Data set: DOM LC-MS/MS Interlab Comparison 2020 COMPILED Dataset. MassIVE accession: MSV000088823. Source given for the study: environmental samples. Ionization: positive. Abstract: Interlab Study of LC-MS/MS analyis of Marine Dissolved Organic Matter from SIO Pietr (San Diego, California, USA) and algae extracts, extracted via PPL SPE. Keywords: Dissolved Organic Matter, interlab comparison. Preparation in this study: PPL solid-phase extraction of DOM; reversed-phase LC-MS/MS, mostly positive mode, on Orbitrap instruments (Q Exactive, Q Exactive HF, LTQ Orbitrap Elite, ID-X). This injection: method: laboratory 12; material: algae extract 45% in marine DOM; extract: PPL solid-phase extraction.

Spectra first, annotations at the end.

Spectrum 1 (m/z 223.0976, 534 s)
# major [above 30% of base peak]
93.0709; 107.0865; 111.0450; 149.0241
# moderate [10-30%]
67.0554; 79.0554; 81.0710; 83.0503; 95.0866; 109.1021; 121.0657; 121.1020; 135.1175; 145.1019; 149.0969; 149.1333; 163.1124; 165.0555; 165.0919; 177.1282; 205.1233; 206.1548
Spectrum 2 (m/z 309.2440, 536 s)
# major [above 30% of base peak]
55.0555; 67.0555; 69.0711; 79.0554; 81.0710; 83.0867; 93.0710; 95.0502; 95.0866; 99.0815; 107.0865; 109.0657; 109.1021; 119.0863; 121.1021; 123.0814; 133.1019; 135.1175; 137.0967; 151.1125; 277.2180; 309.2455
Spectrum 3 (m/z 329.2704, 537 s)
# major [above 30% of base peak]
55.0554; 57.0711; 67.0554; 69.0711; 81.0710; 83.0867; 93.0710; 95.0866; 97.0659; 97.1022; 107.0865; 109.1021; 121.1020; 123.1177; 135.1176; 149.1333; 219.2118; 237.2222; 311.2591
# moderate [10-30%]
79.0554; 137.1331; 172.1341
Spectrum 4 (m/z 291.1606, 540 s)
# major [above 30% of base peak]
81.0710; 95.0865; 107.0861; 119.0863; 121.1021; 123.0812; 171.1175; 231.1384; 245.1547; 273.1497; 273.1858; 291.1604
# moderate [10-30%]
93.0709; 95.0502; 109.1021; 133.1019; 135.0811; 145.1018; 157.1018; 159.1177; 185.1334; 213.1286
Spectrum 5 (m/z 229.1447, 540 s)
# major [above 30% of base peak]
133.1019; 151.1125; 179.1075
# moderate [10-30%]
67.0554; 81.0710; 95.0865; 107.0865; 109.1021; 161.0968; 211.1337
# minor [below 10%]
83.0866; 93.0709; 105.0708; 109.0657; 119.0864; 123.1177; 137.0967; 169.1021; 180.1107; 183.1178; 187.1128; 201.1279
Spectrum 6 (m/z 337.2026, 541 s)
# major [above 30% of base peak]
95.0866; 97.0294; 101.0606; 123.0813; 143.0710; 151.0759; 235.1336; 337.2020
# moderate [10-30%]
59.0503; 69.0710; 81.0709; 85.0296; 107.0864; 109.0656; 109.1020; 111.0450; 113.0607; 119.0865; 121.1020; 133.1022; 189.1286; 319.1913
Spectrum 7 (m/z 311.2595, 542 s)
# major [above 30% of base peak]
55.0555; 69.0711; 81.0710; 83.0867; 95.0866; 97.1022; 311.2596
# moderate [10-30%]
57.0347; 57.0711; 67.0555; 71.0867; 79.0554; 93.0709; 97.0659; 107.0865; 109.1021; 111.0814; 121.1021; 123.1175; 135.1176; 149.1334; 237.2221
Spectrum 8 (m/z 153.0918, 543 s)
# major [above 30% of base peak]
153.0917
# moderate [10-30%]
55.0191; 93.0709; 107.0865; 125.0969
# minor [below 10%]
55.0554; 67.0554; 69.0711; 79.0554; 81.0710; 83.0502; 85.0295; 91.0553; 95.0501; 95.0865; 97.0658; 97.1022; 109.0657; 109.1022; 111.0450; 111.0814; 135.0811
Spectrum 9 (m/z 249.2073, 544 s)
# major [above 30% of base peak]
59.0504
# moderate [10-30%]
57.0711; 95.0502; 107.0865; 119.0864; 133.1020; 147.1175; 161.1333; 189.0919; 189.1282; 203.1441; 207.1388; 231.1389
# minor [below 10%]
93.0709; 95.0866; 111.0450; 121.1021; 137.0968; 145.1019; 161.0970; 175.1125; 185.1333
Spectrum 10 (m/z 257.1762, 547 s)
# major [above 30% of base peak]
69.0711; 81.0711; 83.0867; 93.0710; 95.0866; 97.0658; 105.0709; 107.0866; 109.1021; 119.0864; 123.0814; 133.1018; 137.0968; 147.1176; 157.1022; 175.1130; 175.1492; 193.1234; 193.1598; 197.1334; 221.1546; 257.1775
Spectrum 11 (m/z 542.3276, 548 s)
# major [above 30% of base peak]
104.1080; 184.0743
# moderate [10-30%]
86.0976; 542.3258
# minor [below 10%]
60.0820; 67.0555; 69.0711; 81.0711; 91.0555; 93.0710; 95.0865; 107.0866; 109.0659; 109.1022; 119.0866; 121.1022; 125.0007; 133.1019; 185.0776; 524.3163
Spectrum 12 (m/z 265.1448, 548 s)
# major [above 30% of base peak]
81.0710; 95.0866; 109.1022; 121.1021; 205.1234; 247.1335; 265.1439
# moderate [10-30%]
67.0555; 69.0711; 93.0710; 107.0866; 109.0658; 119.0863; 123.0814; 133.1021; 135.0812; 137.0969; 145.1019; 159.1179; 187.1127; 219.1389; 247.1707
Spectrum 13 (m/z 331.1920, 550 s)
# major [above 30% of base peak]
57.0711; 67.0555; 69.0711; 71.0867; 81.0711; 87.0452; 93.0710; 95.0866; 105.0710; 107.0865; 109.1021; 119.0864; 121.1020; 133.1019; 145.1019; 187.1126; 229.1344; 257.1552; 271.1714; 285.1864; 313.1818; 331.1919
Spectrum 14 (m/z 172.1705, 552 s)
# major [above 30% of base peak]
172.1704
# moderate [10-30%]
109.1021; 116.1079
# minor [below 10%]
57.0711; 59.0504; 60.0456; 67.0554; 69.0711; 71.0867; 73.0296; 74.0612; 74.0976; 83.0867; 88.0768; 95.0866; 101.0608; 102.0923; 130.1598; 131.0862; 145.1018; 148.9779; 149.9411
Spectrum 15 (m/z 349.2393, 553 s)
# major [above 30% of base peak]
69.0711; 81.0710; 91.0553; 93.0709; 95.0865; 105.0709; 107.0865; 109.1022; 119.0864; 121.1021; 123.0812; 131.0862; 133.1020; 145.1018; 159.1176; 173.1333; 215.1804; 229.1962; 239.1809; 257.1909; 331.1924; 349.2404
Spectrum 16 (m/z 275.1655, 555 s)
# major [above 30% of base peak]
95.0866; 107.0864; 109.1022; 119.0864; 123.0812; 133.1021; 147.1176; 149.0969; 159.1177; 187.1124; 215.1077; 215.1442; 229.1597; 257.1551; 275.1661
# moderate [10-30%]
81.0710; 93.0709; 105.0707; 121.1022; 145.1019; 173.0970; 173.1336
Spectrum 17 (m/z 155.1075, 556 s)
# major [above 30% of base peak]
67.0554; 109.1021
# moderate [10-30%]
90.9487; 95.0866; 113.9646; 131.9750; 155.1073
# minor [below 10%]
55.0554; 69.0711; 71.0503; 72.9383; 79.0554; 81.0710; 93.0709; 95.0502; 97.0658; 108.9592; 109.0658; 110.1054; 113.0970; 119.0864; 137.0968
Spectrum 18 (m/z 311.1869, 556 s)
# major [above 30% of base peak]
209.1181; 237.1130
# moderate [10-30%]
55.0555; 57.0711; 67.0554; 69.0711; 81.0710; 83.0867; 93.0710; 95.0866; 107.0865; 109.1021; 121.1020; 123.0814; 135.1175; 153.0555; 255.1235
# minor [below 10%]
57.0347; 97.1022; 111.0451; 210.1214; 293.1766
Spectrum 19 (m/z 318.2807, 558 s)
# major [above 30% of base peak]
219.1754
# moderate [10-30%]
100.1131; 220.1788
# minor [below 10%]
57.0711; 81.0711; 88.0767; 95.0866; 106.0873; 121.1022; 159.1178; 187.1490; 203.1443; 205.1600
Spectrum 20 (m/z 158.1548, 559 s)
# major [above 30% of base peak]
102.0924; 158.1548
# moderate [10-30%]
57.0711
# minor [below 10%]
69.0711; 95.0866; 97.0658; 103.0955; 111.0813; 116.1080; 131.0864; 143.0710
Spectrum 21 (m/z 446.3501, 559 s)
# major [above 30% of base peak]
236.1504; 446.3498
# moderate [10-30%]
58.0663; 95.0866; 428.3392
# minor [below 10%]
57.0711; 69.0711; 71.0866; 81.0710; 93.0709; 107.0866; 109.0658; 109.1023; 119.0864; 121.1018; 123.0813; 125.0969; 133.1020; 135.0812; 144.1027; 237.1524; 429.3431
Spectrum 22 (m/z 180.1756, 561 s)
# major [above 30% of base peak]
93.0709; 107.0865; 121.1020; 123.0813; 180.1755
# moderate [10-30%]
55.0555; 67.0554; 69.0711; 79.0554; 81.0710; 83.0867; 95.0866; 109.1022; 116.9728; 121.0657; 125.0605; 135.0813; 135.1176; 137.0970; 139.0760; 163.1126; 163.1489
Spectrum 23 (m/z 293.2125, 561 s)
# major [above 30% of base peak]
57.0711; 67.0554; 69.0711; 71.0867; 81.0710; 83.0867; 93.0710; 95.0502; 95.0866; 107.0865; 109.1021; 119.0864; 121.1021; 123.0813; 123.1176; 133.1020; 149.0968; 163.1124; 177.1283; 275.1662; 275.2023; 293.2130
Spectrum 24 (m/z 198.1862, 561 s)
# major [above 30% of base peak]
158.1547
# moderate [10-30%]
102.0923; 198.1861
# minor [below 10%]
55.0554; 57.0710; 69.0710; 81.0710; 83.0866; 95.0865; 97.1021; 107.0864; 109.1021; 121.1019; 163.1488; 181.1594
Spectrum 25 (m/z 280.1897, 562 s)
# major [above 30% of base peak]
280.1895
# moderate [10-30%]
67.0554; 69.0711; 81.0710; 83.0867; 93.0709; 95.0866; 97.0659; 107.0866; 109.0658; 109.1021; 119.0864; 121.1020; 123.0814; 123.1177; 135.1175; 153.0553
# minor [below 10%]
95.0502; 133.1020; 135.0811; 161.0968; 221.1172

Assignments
1 (223.0976): C12H15O4+; most likely C12H14O4 as [M+H]+. No structure assigned.
Annotated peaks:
- 67.0554 = C5H7+
- 79.0554 = C6H7+
- 81.0710 = C6H9+
- 83.0503 = C5H7O+
- 93.0709 = C7H9+
- 95.0866 = C7H11+
- 107.0865 = C8H11+
- 109.1021 = C8H13+
- 111.0450 = C6H7O2+
- 121.0657 = C8H9O+
- 135.1175 = C10H15+ loss of C2O4
- 145.1019 = C11H13+ loss of CH2O4
- 149.0241 = C8H5O3+ loss of C4H10O
- 149.0969 = C10H13O+ loss of C2H2O3
- 165.0555 = C9H9O3+ loss of C3H6O
- 165.0919 = C10H13O2+ loss of C2H2O2
Ranked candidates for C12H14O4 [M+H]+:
- 0.12 Monobutyl phthalate, CCCCOC(=O)c1ccccc1C(=O)O
- 0.04 Diethyl phthalate, CCOC(=O)c1ccccc1C(=O)OCC
- 0.84 other
2 (309.2440): Composition C19H33O3+; not identified further.
Annotated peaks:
- 55.0555 = C4H7+
- 67.0555 = C5H7+
- 69.0711 = C5H9+
- 79.0554 = C6H7+
- 81.0710 = C6H9+
- 83.0867 = C6H11+
- 93.0710 = C7H9+
- 95.0502 = C6H7O+
- 95.0866 = C7H11+
- 99.0815 = C6H11O+
- 107.0865 = C8H11+
- 109.0657 = C7H9O+
- 109.1021 = C8H13+
- 119.0863 = C9H11+
- 135.1175 = C10H15+
- 137.0967 = C9H13O+
- 151.1125 = C10H15O+
- 277.2180 = C18H29O2+ loss of CH4O
- 309.2455 = C19H33O3+ precursor
3 (329.2704): Composition C19H37O4+; not identified further. (p = 1.00).
Annotated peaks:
- 55.0554 = C4H7+
- 57.0711 = C4H9+
- 67.0554 = C5H7+
- 69.0711 = C5H9+
- 79.0554 = C6H7+
- 81.0710 = C6H9+
- 83.0867 = C6H11+
- 93.0710 = C7H9+
- 95.0866 = C7H11+
- 97.0659 = C6H9O+
- 97.1022 = C7H13+
- 107.0865 = C8H11+
- 109.1021 = C8H13+
- 123.1177 = C9H15+
- 135.1176 = C10H15+
- 137.1331 = C10H17+
- 149.1333 = C11H17+
- 219.2118 = C16H27+
- 237.2222 = C16H29O+ loss of C3H8O3
- 311.2591 = C19H35O3+ loss of H2O
4 (291.1606): Composition C17H23O4+; not identified further.
Annotated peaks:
- 81.0710 = C6H9+
- 93.0709 = C7H9+
- 95.0502 = C6H7O+
- 95.0865 = C7H11+
- 107.0861 = C8H11+
- 109.1021 = C8H13+
- 119.0863 = C9H11+
- 145.1018 = C11H13+
- 157.1018 = C12H13+
- 159.1177 = C12H15+
- 171.1175 = C13H15+
- 185.1334 = C14H17+
- 213.1286 = C15H17O+ loss of C2H6O3
- 231.1384 = C15H19O2+ loss of C2H4O2
- 245.1547 = C16H21O2+ loss of CH2O2
- 273.1497 = C17H21O3+ loss of H2O
- 291.1604 = C17H23O4+ precursor
5 (229.1447): C12H21O4+; most likely C12H20O4 as [M+H]+. No structure assigned.
Annotated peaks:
- 67.0554 = C5H7+
- 81.0710 = C6H9+
- 83.0866 = C6H11+
- 93.0709 = C7H9+
- 95.0865 = C7H11+
- 105.0708 = C8H9+
- 107.0865 = C8H11+
- 109.0657 = C7H9O+
- 109.1021 = C8H13+
- 119.0864 = C9H11+
- 123.1177 = C9H15+
- 137.0967 = C9H13O+ loss of C3H8O3
- 151.1125 = C10H15O+ loss of C2H6O3
- 161.0968 = C11H13O+ loss of CH8O3
- 179.1075 = C11H15O2+ loss of CH6O2
- 211.1337 = C12H19O3+ loss of H2O
6 (337.2026): Composition C19H29O5+; not identified further. (p = 1.00).
Annotated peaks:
- 59.0503 = C3H7O+
- 69.0710 = C5H9+
- 81.0709 = C6H9+
- 85.0296 = C4H5O2+
- 95.0866 = C7H11+
- 97.0294 = C5H5O2+
- 101.0606 = C5H9O2+
- 107.0864 = C8H11+
- 109.0656 = C7H9O+
- 109.1020 = C8H13+
- 111.0450 = C6H7O2+
- 113.0607 = C6H9O2+
- 119.0865 = C9H11+
- 143.0710 = C7H11O3+
- 151.0759 = C9H11O2+
- 189.1286 = C13H17O+
- 235.1336 = C14H19O3+
- 319.1913 = C19H27O4+ loss of H2O
- 337.2020 = C19H29O5+ precursor
7 (311.2595): Composition C19H35O3+; not identified further. Class: Glycerolipids.
Annotated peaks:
- 55.0555 = C4H7+
- 57.0347 = C3H5O+
- 57.0711 = C4H9+
- 67.0555 = C5H7+
- 69.0711 = C5H9+
- 71.0867 = C5H11+
- 79.0554 = C6H7+
- 81.0710 = C6H9+
- 83.0867 = C6H11+
- 93.0709 = C7H9+
- 95.0866 = C7H11+
- 97.0659 = C6H9O+
- 97.1022 = C7H13+
- 107.0865 = C8H11+
- 109.1021 = C8H13+
- 111.0814 = C7H11O+
- 123.1175 = C9H15+
- 135.1176 = C10H15+
- 149.1334 = C11H17+
- 237.2221 = C16H29O+ loss of C3H6O2
- 311.2596 = C19H35O3+ precursor
8 (153.0918): Composition C9H13O2+; not identified further.
Annotated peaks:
- 55.0191 = C3H3O+ loss of C6H10O
- 55.0554 = C4H7+ loss of C5H6O2
- 67.0554 = C5H7+ loss of C4H6O2
- 69.0711 = C5H9+ loss of C4H4O2
- 79.0554 = C6H7+ loss of C3H6O2
- 81.0710 = C6H9+ loss of C3H4O2
- 83.0502 = C5H7O+ loss of C4H6O
- 85.0295 = C4H5O2+ loss of C5H8
- 91.0553 = C7H7+ loss of C2H6O2
- 93.0709 = C7H9+ loss of C2H4O2
- 95.0501 = C6H7O+ loss of C3H6O
- 95.0865 = C7H11+ loss of C2H2O2
- 97.0658 = C6H9O+ loss of C3H4O
- 97.1022 = C7H13+ loss of C2O2
- 107.0865 = C8H11+ loss of CH2O2
- 109.0657 = C7H9O+ loss of C2H4O
- 109.1022 = C8H13+ loss of CO2
- 111.0450 = C6H7O2+ loss of C3H6
- 111.0814 = C7H11O+ loss of C2H2O
- 125.0969 = C8H13O+ loss of CO
- 153.0917 = C9H13O2+ precursor
9 (249.2073): C13H29O4+; most likely C13H28O4 as [M+H]+. No structure assigned.
Annotated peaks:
- 57.0711 = C4H9+
- 59.0504 = C3H7O+
- 93.0709 = C7H9+
- 95.0502 = C6H7O+
- 95.0866 = C7H11+
- 107.0865 = C8H11+
- 119.0864 = C9H11+
- 147.1175 = C11H15+
- 161.1333 = C12H17+ loss of CH12O4
10 (257.1762): Composition C14H25O4+; not identified further.
Annotated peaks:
- 69.0711 = C5H9+
- 81.0711 = C6H9+
- 83.0867 = C6H11+
- 93.0710 = C7H9+
- 95.0866 = C7H11+
- 97.0658 = C6H9O+
- 105.0709 = C8H9+
- 107.0866 = C8H11+
- 109.1021 = C8H13+
- 119.0864 = C9H11+
- 137.0968 = C9H13O+
- 147.1176 = C11H15+
- 157.1022 = C12H13+
- 175.1130 = C12H15O+ loss of C2H10O3
- 175.1492 = C13H19+ loss of CH6O4
- 193.1234 = C12H17O2+ loss of C2H8O2
- 193.1598 = C13H21O+ loss of CH2O2 + H2O
- 221.1546 = C14H21O2+ loss of 2 H2O
- 257.1775 = C14H25O4+ precursor
11 (542.3276): Lipid: LPC 20:5 (C28H48NO7P, [M+H]+).
Annotated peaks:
- 60.0820 = C3H10N+
- 86.0976 = C5H12N+
- 104.1080 = C5H14NO+
- 125.0007 = C2H6O4P+
- 184.0743 = C5H15NO4P+
- 524.3163 = C28H47NO6P+ loss of H2O
- 542.3258 = C28H49NO7P+ precursor
12 (265.1448): Composition C15H21O4+; not identified further. (p = 1.00).
Annotated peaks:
- 67.0555 = C5H7+
- 69.0711 = C5H9+
- 81.0710 = C6H9+
- 93.0710 = C7H9+
- 95.0866 = C7H11+
- 107.0866 = C8H11+
- 109.0658 = C7H9O+
- 109.1022 = C8H13+
- 119.0863 = C9H11+
- 137.0969 = C9H13O+
- 145.1019 = C11H13+
- 159.1179 = C12H15+
- 187.1127 = C13H15O+ loss of C2H6O3
- 205.1234 = C13H17O2+ loss of C2H4O2
- 219.1389 = C14H19O2+ loss of CH2O2
- 247.1335 = C15H19O3+ loss of H2O
- 265.1439 = C15H21O4+ precursor
13 (331.1920): Composition C20H27O4+; not identified further.
Annotated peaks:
- 57.0711 = C4H9+
- 67.0555 = C5H7+
- 69.0711 = C5H9+
- 71.0867 = C5H11+
- 81.0711 = C6H9+
- 87.0452 = C4H7O2+
- 93.0710 = C7H9+
- 95.0866 = C7H11+
- 105.0710 = C8H9+
- 107.0865 = C8H11+
- 109.1021 = C8H13+
- 119.0864 = C9H11+
- 145.1019 = C11H13+
- 187.1126 = C13H15O+
- 257.1552 = C17H21O2+ loss of C3H6O2
- 271.1714 = C18H23O2+ loss of C2H4O2
- 285.1864 = C19H25O2+ loss of CH2O2
- 313.1818 = C20H25O3+ loss of H2O
- 331.1919 = C20H27O4+ precursor
14 (172.1705): C10H22NO+; most likely C10H21NO as [M+H]+. No structure assigned.
Annotated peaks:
- 57.0711 = C4H9+
- 59.0504 = C3H7O+
- 60.0456 = C2H6NO+
- 67.0554 = C5H7+
- 69.0711 = C5H9+
- 71.0867 = C5H11+
- 74.0612 = C3H8NO+ loss of C7H14
- 74.0976 = C4H12N+ loss of C6H10O
- 83.0867 = C6H11+ loss of C4H11NO
- 88.0768 = C4H10NO+ loss of C6H12
- 95.0866 = C7H11+ loss of C3H11NO
- 102.0923 = C5H12NO+ loss of C5H10
- 109.1021 = C8H13+ loss of C2H9NO
- 116.1079 = C6H14NO+ loss of C4H8
- 130.1598 = C8H20N+ loss of C2H2O
- 172.1704 = C10H22NO+ precursor
Ranked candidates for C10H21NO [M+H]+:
- 0.10 N,N-Dibutylacetamide, CCCCN(CCCC)C(C)=O
- 0.90 other
15 (349.2393): Composition C21H33O4+; not identified further.
Annotated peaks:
- 69.0711 = C5H9+
- 81.0710 = C6H9+
- 91.0553 = C7H7+
- 93.0709 = C7H9+
- 95.0865 = C7H11+
- 105.0709 = C8H9+
- 107.0865 = C8H11+
- 109.1022 = C8H13+
- 119.0864 = C9H11+
- 131.0862 = C10H11+
- 145.1018 = C11H13+
- 159.1176 = C12H15+
- 173.1333 = C13H17+
- 215.1804 = C16H23+
- 229.1962 = C17H25+
- 239.1809 = C18H23+
- 257.1909 = C18H25O+ loss of C3H8O3
- 349.2404 = C21H33O4+ precursor
16 (275.1655): Composition C17H23O3+; not identified further. (p = 1.00).
Annotated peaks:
- 81.0710 = C6H9+
- 93.0709 = C7H9+
- 95.0866 = C7H11+
- 105.0707 = C8H9+
- 107.0864 = C8H11+
- 109.1022 = C8H13+
- 119.0864 = C9H11+
- 145.1019 = C11H13+
- 147.1176 = C11H15+
- 149.0969 = C10H13O+
- 159.1177 = C12H15+
- 173.0970 = C12H13O+
- 173.1336 = C13H17+
- 187.1124 = C13H15O+ loss of C4H8O2
- 215.1077 = C14H15O2+ loss of C3H8O
- 215.1442 = C15H19O+ loss of C2H4O2
- 229.1597 = C16H21O+ loss of CH2O2
- 257.1551 = C17H21O2+ loss of H2O
- 275.1661 = C17H23O3+ precursor
17 (155.1075): Composition C9H15O2+; not identified further. (p = 1.00).
Annotated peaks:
- 67.0554 = C5H7+ loss of C4H8O2
- 71.0503 = C4H7O+ loss of C5H8O
- 81.0710 = C6H9+ loss of C3H6O2
- 95.0866 = C7H11+ loss of C2H4O2
- 97.0658 = C6H9O+ loss of C3H6O
- 109.0658 = C7H9O+ loss of C2H6O
- 109.1021 = C8H13+ loss of CH2O2
- 113.0970 = C7H13O+ loss of C2H2O
- 137.0968 = C9H13O+ loss of H2O
- 155.1073 = C9H15O2+ precursor
18 (311.1869): Composition C17H27O5+; not identified further. (p = 0.99).
Annotated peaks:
- 55.0555 = C4H7+
- 57.0347 = C3H5O+
- 57.0711 = C4H9+
- 67.0554 = C5H7+
- 69.0711 = C5H9+
- 81.0710 = C6H9+
- 83.0867 = C6H11+
- 93.0710 = C7H9+
- 95.0866 = C7H11+
- 97.1022 = C7H13+
- 107.0865 = C8H11+
- 109.1021 = C8H13+
- 111.0451 = C6H7O2+
- 135.1175 = C10H15+
- 153.0555 = C8H9O3+
- 209.1181 = C12H17O3+
- 237.1130 = C13H17O4+ loss of C4H10O
- 255.1235 = C13H19O5+ loss of C4H8
- 293.1766 = C17H25O4+ loss of H2O
19 (318.2807): Composition C21H36NO+; not identified further. (p = 1.00).
Annotated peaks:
- 100.1131 = C6H14N+
- 219.1754 = C15H23O+ loss of C6H13N
20 (158.1548): C9H20NO+; most likely C9H19NO as [M+H]+. No structure assigned. (p = 0.97).
Annotated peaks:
- 57.0711 = C4H9+
- 69.0711 = C5H9+ loss of C4H11NO
- 102.0924 = C5H12NO+ loss of C4H8
- 158.1548 = C9H20NO+ precursor
21 (446.3501): [M+H]+ of LDGTS 14:0, C24H47NO6 (rule-based lipid annotation).
Annotated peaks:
- 57.0711 = C4H9+
- 58.0663 = C3H8N+
- 69.0711 = C5H9+
- 71.0866 = C5H11+
- 81.0710 = C6H9+
- 93.0709 = C7H9+
- 95.0866 = C7H11+
- 107.0866 = C8H11+
- 109.0658 = C7H9O+
- 109.1023 = C8H13+
- 119.0864 = C9H11+
- 125.0969 = C8H13O+
- 144.1027 = C7H14NO2+
- 236.1504 = C10H22NO5+
- 428.3392 = C24H46NO5+ loss of H2O
- 446.3498 = C24H48NO6+ precursor
22 (180.1756): Composition C12H22N+; not identified further. (p = 1.00).
Annotated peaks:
- 55.0555 = C4H7+
- 67.0554 = C5H7+
- 69.0711 = C5H9+
- 79.0554 = C6H7+
- 81.0710 = C6H9+ loss of C6H13N
- 83.0867 = C6H11+ loss of C6H11N
- 93.0709 = C7H9+ loss of C5H13N
- 95.0866 = C7H11+ loss of C5H11N
- 107.0865 = C8H11+ loss of C4H11N
- 109.1022 = C8H13+ loss of C4H9N
- 135.1176 = C10H15+ loss of C2H7N
- 163.1489 = C12H19+ loss of NH3
- 180.1755 = C12H22N+ precursor
23 (293.2125): Composition C18H29O3+; not identified further. Class: Fatty Acyls.
Annotated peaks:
- 57.0711 = C4H9+
- 67.0554 = C5H7+
- 69.0711 = C5H9+
- 71.0867 = C5H11+
- 81.0710 = C6H9+
- 83.0867 = C6H11+
- 93.0710 = C7H9+
- 95.0502 = C6H7O+
- 95.0866 = C7H11+
- 107.0865 = C8H11+
- 109.1021 = C8H13+
- 119.0864 = C9H11+
- 123.1176 = C9H15+
- 149.0968 = C10H13O+
- 163.1124 = C11H15O+
- 177.1283 = C12H17O+
- 275.2023 = C18H27O2+ loss of H2O
- 293.2130 = C18H29O3+ precursor
24 (198.1862): Composition C12H24NO+; not identified further. (p = 1.00).
Annotated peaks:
- 57.0710 = C4H9+
- 83.0866 = C6H11+
- 158.1547 = C9H20NO+ loss of C3H4
- 198.1861 = C12H24NO+ precursor
25 (280.1897): Composition C14H27NNaO3+; not identified further. Another ion of the same compound would help confirm this. (p = 0.97).
Annotated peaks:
- 67.0554 = C5H7+
- 69.0711 = C5H9+
- 81.0710 = C6H9+
- 83.0867 = C6H11+
- 93.0709 = C7H9+
- 95.0502 = C6H7O+
- 95.0866 = C7H11+
- 97.0659 = C6H9O+
- 107.0866 = C8H11+
- 109.0658 = C7H9O+
- 109.1021 = C8H13+
- 119.0864 = C9H11+
- 123.1177 = C9H15+
- 135.1175 = C10H15+
- 161.0968 = C11H13O+
- 221.1172 = C11H18NaO3+ loss of C3H9N
- 280.1895 = C14H27NNaO3+ precursor
